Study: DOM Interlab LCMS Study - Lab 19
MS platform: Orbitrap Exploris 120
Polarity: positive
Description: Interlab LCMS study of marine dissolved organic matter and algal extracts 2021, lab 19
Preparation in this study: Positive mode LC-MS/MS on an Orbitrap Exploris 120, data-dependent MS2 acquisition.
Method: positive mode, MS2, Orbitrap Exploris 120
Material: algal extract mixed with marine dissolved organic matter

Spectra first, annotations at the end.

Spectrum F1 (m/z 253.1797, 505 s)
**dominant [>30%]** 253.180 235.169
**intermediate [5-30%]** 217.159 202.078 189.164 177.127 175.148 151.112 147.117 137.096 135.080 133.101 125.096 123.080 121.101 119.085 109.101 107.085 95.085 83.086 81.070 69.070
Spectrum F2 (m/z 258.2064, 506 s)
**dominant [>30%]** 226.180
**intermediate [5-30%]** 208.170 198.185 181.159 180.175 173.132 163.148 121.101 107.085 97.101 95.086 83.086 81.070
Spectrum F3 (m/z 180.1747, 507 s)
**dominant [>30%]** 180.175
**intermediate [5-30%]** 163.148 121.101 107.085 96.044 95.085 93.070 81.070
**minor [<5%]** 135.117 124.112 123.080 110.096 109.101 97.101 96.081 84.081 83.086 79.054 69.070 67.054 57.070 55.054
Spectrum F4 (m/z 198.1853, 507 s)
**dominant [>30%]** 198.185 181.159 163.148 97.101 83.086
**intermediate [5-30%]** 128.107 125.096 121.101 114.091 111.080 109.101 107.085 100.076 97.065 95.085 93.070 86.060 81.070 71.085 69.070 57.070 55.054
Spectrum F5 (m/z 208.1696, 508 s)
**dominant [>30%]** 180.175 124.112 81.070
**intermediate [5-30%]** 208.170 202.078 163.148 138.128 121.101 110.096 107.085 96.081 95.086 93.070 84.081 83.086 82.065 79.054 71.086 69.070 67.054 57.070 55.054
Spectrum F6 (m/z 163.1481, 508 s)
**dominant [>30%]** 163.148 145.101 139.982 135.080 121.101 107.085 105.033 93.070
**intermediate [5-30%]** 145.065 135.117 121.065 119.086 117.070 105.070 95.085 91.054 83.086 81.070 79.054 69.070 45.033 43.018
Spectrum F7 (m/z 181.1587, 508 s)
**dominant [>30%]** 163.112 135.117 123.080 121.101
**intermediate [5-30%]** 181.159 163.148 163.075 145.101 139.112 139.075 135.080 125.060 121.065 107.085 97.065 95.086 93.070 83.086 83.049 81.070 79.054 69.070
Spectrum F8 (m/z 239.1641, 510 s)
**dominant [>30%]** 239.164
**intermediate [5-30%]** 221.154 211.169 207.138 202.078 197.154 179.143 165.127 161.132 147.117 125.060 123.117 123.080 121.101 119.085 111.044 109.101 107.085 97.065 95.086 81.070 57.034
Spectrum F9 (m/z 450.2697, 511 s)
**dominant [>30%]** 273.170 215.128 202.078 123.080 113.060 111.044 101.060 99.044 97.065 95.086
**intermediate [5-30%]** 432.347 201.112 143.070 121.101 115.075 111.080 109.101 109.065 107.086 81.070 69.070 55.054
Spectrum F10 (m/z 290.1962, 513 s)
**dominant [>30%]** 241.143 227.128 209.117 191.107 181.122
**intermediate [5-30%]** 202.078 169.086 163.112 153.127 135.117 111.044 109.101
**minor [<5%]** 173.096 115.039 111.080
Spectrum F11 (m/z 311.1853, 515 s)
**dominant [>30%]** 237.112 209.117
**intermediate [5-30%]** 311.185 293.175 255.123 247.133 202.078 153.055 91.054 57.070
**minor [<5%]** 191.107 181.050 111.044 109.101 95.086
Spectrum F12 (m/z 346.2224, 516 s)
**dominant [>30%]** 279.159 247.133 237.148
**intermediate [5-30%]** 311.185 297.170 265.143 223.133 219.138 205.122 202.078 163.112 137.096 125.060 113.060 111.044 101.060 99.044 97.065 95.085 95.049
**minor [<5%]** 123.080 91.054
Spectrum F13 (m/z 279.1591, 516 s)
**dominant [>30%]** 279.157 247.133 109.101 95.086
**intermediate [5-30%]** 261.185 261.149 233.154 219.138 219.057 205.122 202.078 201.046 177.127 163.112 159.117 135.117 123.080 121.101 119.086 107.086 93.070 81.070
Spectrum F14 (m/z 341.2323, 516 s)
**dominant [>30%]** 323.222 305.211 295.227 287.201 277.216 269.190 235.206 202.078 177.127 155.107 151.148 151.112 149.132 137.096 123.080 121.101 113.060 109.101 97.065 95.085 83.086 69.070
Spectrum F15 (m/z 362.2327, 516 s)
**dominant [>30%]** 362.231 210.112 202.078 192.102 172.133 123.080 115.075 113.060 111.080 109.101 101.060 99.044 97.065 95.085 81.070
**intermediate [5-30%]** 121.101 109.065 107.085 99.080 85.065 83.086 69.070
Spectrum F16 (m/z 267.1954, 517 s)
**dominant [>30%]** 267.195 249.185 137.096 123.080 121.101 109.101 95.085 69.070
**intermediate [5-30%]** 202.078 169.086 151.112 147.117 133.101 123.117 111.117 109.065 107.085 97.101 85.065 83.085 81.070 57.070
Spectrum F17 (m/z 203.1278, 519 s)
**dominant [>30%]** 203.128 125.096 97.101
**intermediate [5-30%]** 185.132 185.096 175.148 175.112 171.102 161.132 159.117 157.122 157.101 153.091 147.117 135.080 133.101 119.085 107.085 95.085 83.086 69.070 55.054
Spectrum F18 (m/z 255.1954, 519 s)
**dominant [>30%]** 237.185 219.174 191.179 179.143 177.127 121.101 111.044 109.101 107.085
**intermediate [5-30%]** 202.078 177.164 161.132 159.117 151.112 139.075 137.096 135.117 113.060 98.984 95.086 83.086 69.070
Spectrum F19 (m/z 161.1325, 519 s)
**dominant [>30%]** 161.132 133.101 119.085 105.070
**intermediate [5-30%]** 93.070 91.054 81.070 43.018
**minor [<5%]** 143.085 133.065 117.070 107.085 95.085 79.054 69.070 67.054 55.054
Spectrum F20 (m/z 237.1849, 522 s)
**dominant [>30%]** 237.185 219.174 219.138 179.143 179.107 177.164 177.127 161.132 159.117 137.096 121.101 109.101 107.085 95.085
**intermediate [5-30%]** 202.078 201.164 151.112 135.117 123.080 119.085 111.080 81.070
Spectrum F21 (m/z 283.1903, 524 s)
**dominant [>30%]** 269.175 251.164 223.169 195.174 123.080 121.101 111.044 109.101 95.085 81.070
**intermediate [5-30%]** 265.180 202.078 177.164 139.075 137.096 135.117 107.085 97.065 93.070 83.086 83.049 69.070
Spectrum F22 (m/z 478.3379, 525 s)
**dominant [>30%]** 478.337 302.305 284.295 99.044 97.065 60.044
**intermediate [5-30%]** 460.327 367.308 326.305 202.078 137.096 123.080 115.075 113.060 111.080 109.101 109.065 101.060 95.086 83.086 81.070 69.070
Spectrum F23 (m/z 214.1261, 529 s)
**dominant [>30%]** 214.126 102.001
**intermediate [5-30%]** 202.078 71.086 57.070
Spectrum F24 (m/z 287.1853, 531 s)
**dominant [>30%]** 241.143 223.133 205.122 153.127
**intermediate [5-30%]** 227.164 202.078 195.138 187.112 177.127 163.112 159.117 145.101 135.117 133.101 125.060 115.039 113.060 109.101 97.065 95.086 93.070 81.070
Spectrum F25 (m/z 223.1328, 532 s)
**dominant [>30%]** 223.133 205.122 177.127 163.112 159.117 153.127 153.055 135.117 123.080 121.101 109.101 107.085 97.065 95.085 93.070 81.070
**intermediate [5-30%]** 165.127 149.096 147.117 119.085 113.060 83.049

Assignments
F1 (253.1797): The ion is C15H25O3+.
Peak assignments: 69.070 = C5H9+ | 81.070 = C6H9+ | 83.086 = C6H11+ | 95.085 = C7H11+ | 107.085 = C8H11+ | 109.101 = C8H13+ | 119.085 = C9H11+ | 125.096 = C8H13O+ | 133.101 = C10H13+ | 135.080 = C9H11O+ | 147.117 = C11H15+ | 151.112 = C10H15O+ | 175.148 = C13H19+ loss of C2H6O3 | 177.127 = C12H17O+ loss of C3H8O2 | 189.164 = C14H21+ loss of CH2O2 + H2O | 217.159 = C15H21O+ loss of 2 H2O | 235.169 = C15H23O2+ loss of H2O | 253.180 = C15H25O3+ (precursor)
F2 (258.2064): Ion C14H28NO3+, likely [M+H]+ of C14H27NO3; structure open. Class: Fatty Acyls. Estimated probability 0.99.
Structure candidates for C14H27NO3 [M+H]+, most likely first: COC(=O)CCCCCCCCCCCC(N)=O (in silico) 0.09 | 14-amino-14-oxotetradecanoic acid, NC(=O)CCCCCCCCCCCCC(=O)O (in silico) 0.03 | something else 0.88
Peak assignments: 81.070 = C6H9+ | 83.086 = C6H11+ | 95.086 = C7H11+ | 97.101 = C7H13+ | 107.085 = C8H11+ | 163.148 = C12H19+ loss of C2H9NO3 | 173.132 = C13H17+ loss of CH11NO3 | 180.175 = C12H22N+ loss of C2H6O3 | 181.159 = C12H21O+ loss of C2H7NO2 | 198.185 = C12H24NO+ loss of C2H4O2 | 208.170 = C13H22NO+ loss of CH6O2 | 226.180 = C13H24NO2+ loss of CH4O
F3 (180.1747): The ion is C12H22N+. Estimated probability 1.00.
Peak assignments: 55.054 = C4H7+ | 57.070 = C4H9+ | 67.054 = C5H7+ | 69.070 = C5H9+ | 79.054 = C6H7+ | 81.070 = C6H9+ loss of C6H13N | 83.086 = C6H11+ loss of C6H11N | 84.081 = C5H10N+ loss of C7H12 | 93.070 = C7H9+ loss of C5H13N | 95.085 = C7H11+ loss of C5H11N | 96.081 = C6H10N+ loss of C6H12 | 97.101 = C7H13+ loss of C5H9N | 107.085 = C8H11+ loss of C4H11N | 109.101 = C8H13+ loss of C4H9N | 110.096 = C7H12N+ loss of C5H10 | 124.112 = C8H14N+ loss of C4H8 | 135.117 = C10H15+ loss of C2H7N | 163.148 = C12H19+ loss of NH3 | 180.175 = C12H22N+ (precursor)
F4 (198.1853): The ion is C12H24NO+.
Peak assignments: 55.054 = C4H7+ | 57.070 = C4H9+ | 69.070 = C5H9+ | 71.085 = C5H11+ | 81.070 = C6H9+ | 83.086 = C6H11+ | 86.060 = C4H8NO+ | 93.070 = C7H9+ | 95.085 = C7H11+ | 97.065 = C6H9O+ | 97.101 = C7H13+ | 100.076 = C5H10NO+ loss of C7H14 | 107.085 = C8H11+ loss of C4H13NO | 109.101 = C8H13+ loss of C4H11NO | 111.080 = C7H11O+ loss of C5H13N | 114.091 = C6H12NO+ loss of C6H12 | 125.096 = C8H13O+ loss of C4H11N | 128.107 = C7H14NO+ loss of C5H10 | 163.148 = C12H19+ loss of H2O + NH3 | 181.159 = C12H21O+ loss of NH3 | 198.185 = C12H24NO+ (precursor)
F5 (208.1696): The ion is C13H22NO+.
Peak assignments: 55.054 = C4H7+ | 57.070 = C4H9+ | 67.054 = C5H7+ | 69.070 = C5H9+ | 71.086 = C5H11+ | 79.054 = C6H7+ | 81.070 = C6H9+ | 82.065 = C5H8N+ | 83.086 = C6H11+ | 84.081 = C5H10N+ | 93.070 = C7H9+ | 95.086 = C7H11+ | 96.081 = C6H10N+ | 107.085 = C8H11+ | 110.096 = C7H12N+ loss of C6H10O | 124.112 = C8H14N+ loss of C5H8O | 138.128 = C9H16N+ loss of C4H6O | 163.148 = C12H19+ loss of CH3NO | 180.175 = C12H22N+ loss of CO | 208.170 = C13H22NO+ (precursor)
F6 (163.1481): The ion is C12H19+. Possibly formed in the source. Estimated probability 1.00.
Peak assignments: 69.070 = C5H9+ loss of C7H10 | 79.054 = C6H7+ loss of C6H12 | 81.070 = C6H9+ loss of C6H10 | 83.086 = C6H11+ loss of C6H8 | 91.054 = C7H7+ loss of C5H12 | 93.070 = C7H9+ loss of C5H10 | 95.085 = C7H11+ loss of C5H8 | 105.070 = C8H9+ loss of C4H10 | 107.085 = C8H11+ loss of C4H8 | 119.086 = C9H11+ loss of C3H8 | 135.117 = C10H15+ loss of C2H4 | 163.148 = C12H19+ (precursor)
F7 (181.1587): The ion is C12H21O+.
Peak assignments: 69.070 = C5H9+ | 79.054 = C6H7+ | 81.070 = C6H9+ | 83.049 = C5H7O+ loss of C7H14 | 83.086 = C6H11+ loss of C6H10O | 93.070 = C7H9+ loss of C5H12O | 95.086 = C7H11+ loss of C5H10O | 97.065 = C6H9O+ loss of C6H12 | 107.085 = C8H11+ loss of C4H10O | 135.117 = C10H15+ loss of C2H6O | 139.112 = C9H15O+ loss of C3H6 | 163.148 = C12H19+ loss of H2O | 181.159 = C12H21O+ (precursor)
F8 (239.1641): The ion is C14H23O3+.
Peak assignments: 57.034 = C3H5O+ | 81.070 = C6H9+ | 95.086 = C7H11+ | 97.065 = C6H9O+ | 107.085 = C8H11+ | 109.101 = C8H13+ | 111.044 = C6H7O2+ | 119.085 = C9H11+ | 125.060 = C7H9O2+ | 147.117 = C11H15+ loss of C3H8O3 | 161.132 = C12H17+ loss of C2H6O3 | 165.127 = C11H17O+ loss of C3H6O2 | 179.143 = C12H19O+ loss of C2H4O2 | 197.154 = C12H21O2+ loss of C2H2O | 207.138 = C13H19O2+ loss of CH4O | 211.169 = C13H23O2+ loss of CO | 221.154 = C14H21O2+ loss of H2O | 239.164 = C14H23O3+ (precursor)
F9 (450.2697): Ion C21H40NO9+, likely [M+NH4]+ of C21H36O9; structure open.
Peak assignments: 55.054 = C4H7+ | 69.070 = C5H9+ | 81.070 = C6H9+ | 95.086 = C7H11+ | 97.065 = C6H9O+ | 99.044 = C5H7O2+ | 101.060 = C5H9O2+ | 107.086 = C8H11+ | 109.065 = C7H9O+ | 109.101 = C8H13+ | 111.044 = C6H7O2+ | 111.080 = C7H11O+ | 113.060 = C6H9O2+ | 115.075 = C6H11O2+ | 143.070 = C7H11O3+ | 201.112 = C10H17O4+ | 215.128 = C11H19O4+ | 273.170 = C14H25O5+
F10 (290.1962): Level 3: related to the [M+NH4]+ ion of 4-Oxododecanedioic acid, O=C(O)CCCCCCCC(=O)CCC(=O)O, with +C2H4 (+28.0313 Da). Formula C14H24O5, [M+NH4]+. The link is tentative.
Peak assignments: 109.101 = C8H13+ | 111.044 = C6H7O2+ | 111.080 = C7H11O+ | 135.117 = C10H15+ | 153.127 = C10H17O+ | 163.112 = C11H15O+ | 173.096 = C12H13O+ | 181.122 = C11H17O2+ | 191.107 = C12H15O2+ loss of C2H13NO3 | 209.117 = C12H17O3+ loss of C2H11NO2 | 227.128 = C12H19O4+ loss of C2H9NO
F11 (311.1853): The ion is C17H27O5+. Estimated probability 0.99.
Peak assignments: 57.070 = C4H9+ | 91.054 = C7H7+ | 95.086 = C7H11+ | 109.101 = C8H13+ | 111.044 = C6H7O2+ | 153.055 = C8H9O3+ | 181.050 = C9H9O4+ | 191.107 = C12H15O2+ | 209.117 = C12H17O3+ | 237.112 = C13H17O4+ loss of C4H10O | 247.133 = C15H19O3+ loss of C2H8O2 | 255.123 = C13H19O5+ loss of C4H8 | 293.175 = C17H25O4+ loss of H2O | 311.185 = C17H27O5+ (precursor)
F12 (346.2224): Ion C17H32NO6+, likely [M+NH4]+ of C17H28O6; structure open.
Peak assignments: 91.054 = C7H7+ | 95.049 = C6H7O+ | 95.085 = C7H11+ | 97.065 = C6H9O+ | 99.044 = C5H7O2+ | 101.060 = C5H9O2+ | 111.044 = C6H7O2+ | 113.060 = C6H9O2+ | 125.060 = C7H9O2+ | 163.112 = C11H15O+ | 219.138 = C14H19O2+ | 237.148 = C14H21O3+ | 247.133 = C15H19O3+ loss of C2H13NO3 | 265.143 = C15H21O4+ loss of C2H11NO2 | 279.159 = C16H23O4+ loss of CH9NO2 | 297.170 = C16H25O5+ loss of CH7NO | 311.185 = C17H27O5+ loss of H2O + NH3
F13 (279.1591): The ion is C16H23O4+. Estimated probability 0.99.
Peak assignments: 81.070 = C6H9+ | 93.070 = C7H9+ | 95.086 = C7H11+ | 107.086 = C8H11+ | 109.101 = C8H13+ | 119.086 = C9H11+ | 135.117 = C10H15+ | 159.117 = C12H15+ | 163.112 = C11H15O+ | 177.127 = C12H17O+ | 205.122 = C13H17O2+ loss of C3H6O2 | 219.138 = C14H19O2+ loss of C2H4O2 | 233.154 = C15H21O2+ loss of CH2O2 | 247.133 = C15H19O3+ loss of CH4O | 261.149 = C16H21O3+ loss of H2O | 279.157 = C16H23O4+ (precursor)
F14 (341.2323): The ion is C19H33O5+. Estimated probability 0.92.
Peak assignments: 69.070 = C5H9+ | 83.086 = C6H11+ | 95.085 = C7H11+ | 97.065 = C6H9O+ | 109.101 = C8H13+ | 113.060 = C6H9O2+ | 149.132 = C11H17+ | 151.112 = C10H15O+ | 151.148 = C11H19+ | 155.107 = C9H15O2+ | 177.127 = C12H17O+ | 235.206 = C16H27O+ | 269.190 = C19H25O+ loss of H8O4 | 277.216 = C18H29O2+ loss of CH2O2 + H2O | 287.201 = C19H27O2+ loss of 3 H2O | 295.227 = C18H31O3+ loss of CH2O2 | 305.211 = C19H29O3+ loss of 2 H2O | 323.222 = C19H31O4+ loss of H2O
F15 (362.2327): The ion is C21H32NO4+.
Peak assignments: 69.070 = C5H9+ | 81.070 = C6H9+ | 83.086 = C6H11+ | 85.065 = C5H9O+ | 95.085 = C7H11+ | 97.065 = C6H9O+ | 99.044 = C5H7O2+ | 99.080 = C6H11O+ | 101.060 = C5H9O2+ | 107.085 = C8H11+ | 109.065 = C7H9O+ | 109.101 = C8H13+ | 111.080 = C7H11O+ | 113.060 = C6H9O2+ | 115.075 = C6H11O2+ | 172.133 = C9H18NO2+ | 192.102 = C11H14NO2+ | 210.112 = C11H16NO3+ | 362.231 = C21H32NO4+ (precursor)
F16 (267.1954): Ion C16H27O3+, likely [M+H]+ of C16H26O3; structure open.
Structure candidates for C16H26O3 [M+H]+, most likely first: 9-(5-propylfuran-2-yl)nonanoic acid, CCCc1ccc(CCCCCCCCC(=O)O)o1 0.23 | 5-Butyl-2-furanoctanoic acid, CCCCc1ccc(CCCCCCCC(=O)O)o1 0.13 | something else 0.64
Peak assignments: 57.070 = C4H9+ | 69.070 = C5H9+ | 81.070 = C6H9+ | 83.085 = C6H11+ | 85.065 = C5H9O+ | 95.085 = C7H11+ | 97.101 = C7H13+ | 107.085 = C8H11+ | 109.065 = C7H9O+ | 109.101 = C8H13+ | 111.117 = C8H15+ | 133.101 = C10H13+ | 147.117 = C11H15+ | 151.112 = C10H15O+ | 169.086 = C9H13O3+ loss of C7H14 | 249.185 = C16H25O2+ loss of H2O | 267.195 = C16H27O3+ (precursor)
F17 (203.1278): The ion is C10H19O4+. Possibly formed in the source. Estimated probability 1.00.
Peak assignments: 55.054 = C4H7+ | 69.070 = C5H9+ | 83.086 = C6H11+ | 95.085 = C7H11+ | 97.101 = C7H13+ | 107.085 = C8H11+ loss of C2H8O4 | 119.085 = C9H11+ loss of CH8O4 | 125.096 = C8H13O+ loss of C2H6O3 | 135.080 = C9H11O+ loss of CH8O3 | 153.091 = C9H13O2+ loss of CH6O2 | 157.122 = C9H17O2+ loss of CH2O2 | 171.102 = C9H15O3+ loss of CH4O | 203.128 = C10H19O4+ (precursor)
F18 (255.1954): The ion is C15H27O3+.
Peak assignments: 69.070 = C5H9+ | 83.086 = C6H11+ | 95.086 = C7H11+ | 107.085 = C8H11+ | 109.101 = C8H13+ | 111.044 = C6H7O2+ | 113.060 = C6H9O2+ | 135.117 = C10H15+ | 139.075 = C8H11O2+ | 151.112 = C10H15O+ | 159.117 = C12H15+ loss of C3H12O3 | 161.132 = C12H17+ loss of C3H10O3 | 177.127 = C12H17O+ loss of C3H10O2 | 177.164 = C13H21+ loss of C2H6O3 | 179.143 = C12H19O+ loss of C3H8O2 | 191.179 = C14H23+ loss of CH2O2 + H2O | 219.174 = C15H23O+ loss of 2 H2O | 237.185 = C15H25O2+ loss of H2O
F19 (161.1325): The ion is C12H17+.
Peak assignments: 55.054 = C4H7+ | 67.054 = C5H7+ loss of C7H10 | 69.070 = C5H9+ loss of C7H8 | 79.054 = C6H7+ loss of C6H10 | 81.070 = C6H9+ loss of C6H8 | 91.054 = C7H7+ loss of C5H10 | 93.070 = C7H9+ loss of C5H8 | 95.085 = C7H11+ loss of C5H6 | 105.070 = C8H9+ loss of C4H8 | 107.085 = C8H11+ loss of C4H6 | 117.070 = C9H9+ loss of C3H8 | 119.085 = C9H11+ loss of C3H6 | 133.101 = C10H13+ loss of C2H4 | 161.132 = C12H17+ (precursor)
F20 (237.1849): The ion is C15H25O2+. Estimated probability 1.00.
Peak assignments: 81.070 = C6H9+ | 95.085 = C7H11+ | 107.085 = C8H11+ | 109.101 = C8H13+ | 111.080 = C7H11O+ | 119.085 = C9H11+ | 135.117 = C10H15+ | 151.112 = C10H15O+ loss of C5H10O | 159.117 = C12H15+ loss of C3H10O2 | 161.132 = C12H17+ loss of C3H8O2 | 177.127 = C12H17O+ loss of C3H8O | 177.164 = C13H21+ loss of C2H4O2 | 179.107 = C11H15O2+ loss of C4H10 | 179.143 = C12H19O+ loss of C3H6O | 201.164 = C15H21+ loss of 2 H2O | 219.174 = C15H23O+ loss of H2O | 237.185 = C15H25O2+ (precursor)
F21 (283.1903): Ion C16H27O4+, likely [M+H]+ of C16H26O4; structure open.
Peak assignments: 69.070 = C5H9+ | 81.070 = C6H9+ | 83.049 = C5H7O+ | 83.086 = C6H11+ | 93.070 = C7H9+ | 95.085 = C7H11+ | 97.065 = C6H9O+ | 107.085 = C8H11+ | 109.101 = C8H13+ | 111.044 = C6H7O2+ | 135.117 = C10H15+ | 139.075 = C8H11O2+ | 177.164 = C13H21+ | 195.174 = C13H23O+ loss of C3H4O3 | 223.169 = C14H23O2+ loss of C2H4O2 | 251.164 = C15H23O3+ loss of CH4O | 265.180 = C16H25O3+ loss of H2O | 269.175 = C15H25O4+ loss of CH2
F22 (478.3379): The ion is C24H48NO8+.
Peak assignments: 60.044 = C2H6NO+ | 69.070 = C5H9+ | 81.070 = C6H9+ | 83.086 = C6H11+ | 95.086 = C7H11+ | 97.065 = C6H9O+ | 99.044 = C5H7O2+ | 101.060 = C5H9O2+ | 109.065 = C7H9O+ | 109.101 = C8H13+ | 111.080 = C7H11O+ | 113.060 = C6H9O2+ | 115.075 = C6H11O2+ | 284.295 = C18H38NO+ | 302.305 = C18H40NO2+ | 326.305 = C20H40NO2+ | 460.327 = C24H46NO7+ loss of H2O | 478.337 = C24H48NO8+ (precursor)
F23 (214.1261): Best structure, with high confidence: Octhilinone, CCCCCCCCn1sccc1=O (C11H19NOS, [M+H]+). Estimated probability 0.95.
Structure candidates for C11H19NOS [M+H]+, most likely first: Octhilinone, CCCCCCCCn1sccc1=O 0.95 | something else 0.05
Peak assignments: 57.070 = C4H9+ (*CCCC) | 71.086 = C5H11+ (*CCCCC) | 102.001 = C3H4NOS+ | 214.126 = C11H20NOS+ (precursor)
F24 (287.1853): Ion C15H27O5+, likely [M+H]+ of C15H26O5; structure open.
Peak assignments: 81.070 = C6H9+ | 93.070 = C7H9+ | 95.086 = C7H11+ | 97.065 = C6H9O+ | 109.101 = C8H13+ | 113.060 = C6H9O2+ | 115.039 = C5H7O3+ | 125.060 = C7H9O2+ | 133.101 = C10H13+ | 135.117 = C10H15+ | 145.101 = C11H13+ | 153.127 = C10H17O+ | 159.117 = C12H15+ | 177.127 = C12H17O+ | 187.112 = C13H15O+ | 195.138 = C12H19O2+ loss of C3H8O3 | 205.122 = C13H17O2+ loss of C2H10O3 | 223.133 = C13H19O3+ loss of C2H8O2 | 227.164 = C13H23O3+ loss of C2H4O2 | 241.143 = C13H21O4+ loss of C2H6O
F25 (223.1328): The ion is C13H19O3+. Estimated probability 1.00.
Peak assignments: 81.070 = C6H9+ | 83.049 = C5H7O+ | 93.070 = C7H9+ | 95.085 = C7H11+ | 97.065 = C6H9O+ | 107.085 = C8H11+ | 109.101 = C8H13+ | 113.060 = C6H9O2+ | 119.085 = C9H11+ | 135.117 = C10H15+ loss of C3H4O3 | 147.117 = C11H15+ loss of C2H4O3 | 149.096 = C10H13O+ loss of C3H6O2 | 153.055 = C8H9O3+ loss of C5H10 | 153.127 = C10H17O+ loss of C3H2O2 | 159.117 = C12H15+ loss of CH2O2 + H2O | 163.112 = C11H15O+ loss of C2H4O2 | 165.127 = C11H17O+ loss of C2H2O2 | 177.127 = C12H17O+ loss of CH2O2 | 205.122 = C13H17O2+ loss of H2O | 223.133 = C13H19O3+ (precursor)
